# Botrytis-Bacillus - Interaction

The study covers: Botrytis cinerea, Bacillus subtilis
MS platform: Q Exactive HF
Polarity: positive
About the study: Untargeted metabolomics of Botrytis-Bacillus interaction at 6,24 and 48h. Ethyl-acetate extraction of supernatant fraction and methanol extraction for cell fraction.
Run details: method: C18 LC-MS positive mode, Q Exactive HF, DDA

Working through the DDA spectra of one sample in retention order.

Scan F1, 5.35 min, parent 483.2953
MAJOR: 97.065 [C6H9O+],109.065 [C7H9O+],111.081 [C7H11O+],123.081 [C8H11O+],181.086 [C10H13O3+],195.101 [C11H15O3+],251.128 [C14H19O4+]
MINOR: 125.096 [C8H13O+],163.112 [C11H15O+],177.091 [C11H13O2+]
Assignment: The ion is C26H43O8+. (p = 0.94)

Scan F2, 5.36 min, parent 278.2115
MAJOR: 119.086 [C9H11+],217.938,233.154 [C15H21O2+ (loss of C2H7N)]
MINOR: 60.033,70.066 [C4H8N+],105.070 [C8H9+],159.080,163.075 [C10H11O2+],177.091 [C11H13O2+],246.200
Assignment: The ion is C17H28NO2+. (p = 0.92)

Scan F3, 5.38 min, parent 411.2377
MAJOR: 55.019 [C3H3O+],69.070 [C5H9+],111.044 [C6H7O2+],113.060 [C6H9O2+],121.101 [C9H13+],125.096 [C8H13O+],133.065 [C9H9O+],135.081 [C9H11O+],163.112 [C11H15O+],209.117 [C12H17O3+]
Assignment: Likely formula C22H34O7 ([M+H]+, ion C22H35O7+). (p = 0.94)

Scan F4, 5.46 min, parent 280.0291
MAJOR: 138.995 [C7H4ClO+],280.029 [C14H12Cl2NO+ (precursor)]
MINOR: 61.085,83.050,168.022,220.946
Assignment: The ion is C14H12Cl2NO+. Likely class: Benzene and substituted derivatives. (p = 0.92)

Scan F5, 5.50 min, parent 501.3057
MAJOR: 69.070 [C5H9+],113.060 [C6H9O2+],121.101 [C9H13+],125.096 [C8H13O+],135.080 [C9H11O+],163.112 [C11H15O+],209.117 [C12H17O3+]
MINOR: 97.065 [C6H9O+],123.081 [C8H11O+],153.091 [C9H13O2+]
Assignment: The ion is C26H45O9+. (p = 0.99)

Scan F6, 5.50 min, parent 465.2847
MAJOR: 69.071 [C5H9+],81.034 [C5H5O+],111.044 [C6H7O2+],113.060 [C6H9O2+],121.101 [C9H13+],135.080 [C9H11O+],163.112 [C11H15O+],209.117 [C12H17O3+]
MINOR: 95.050 [C6H7O+],97.065 [C6H9O+]
Assignment: The ion is C26H41O7+. (p = 0.97)

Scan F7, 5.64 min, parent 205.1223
MAJOR: 163.112 [C11H15O+ (loss of C2H2O)],177.127 [C12H17O+ (loss of CO)],187.112 [C13H15O+ (loss of H2O)],205.122 [C13H17O2+ (precursor)]
MINOR: 107.086 [C8H11+ (loss of C5H6O2)],121.101 [C9H13+ (loss of C4H4O2)],135.117 [C10H15+ (loss of C3H2O2)],145.101 [C11H13+ (loss of C2H4O2)],159.117 [C12H15+ (loss of CH2O2)],187.148
Assignment: The ion is C13H17O2+. (p = 1.00)

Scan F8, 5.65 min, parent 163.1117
MAJOR: 135.080 [C9H11O+ (loss of C2H4)],135.117 [C10H15+ (loss of CO)],163.112 [C11H15O+ (precursor)]
MINOR: 79.055 [C6H7+ (loss of C5H8O)],105.070 [C8H9+ (loss of C3H6O)],107.086 [C8H11+ (loss of C3H4O)],119.086 [C9H11+ (loss of C2H4O)],121.101 [C9H13+ (loss of C2H2O)],139.982,145.101 [C11H13+ (loss of H2O)]
Assignment: The ion is C11H15O+. (p = 1.00) Possibly an in-source product of F7.
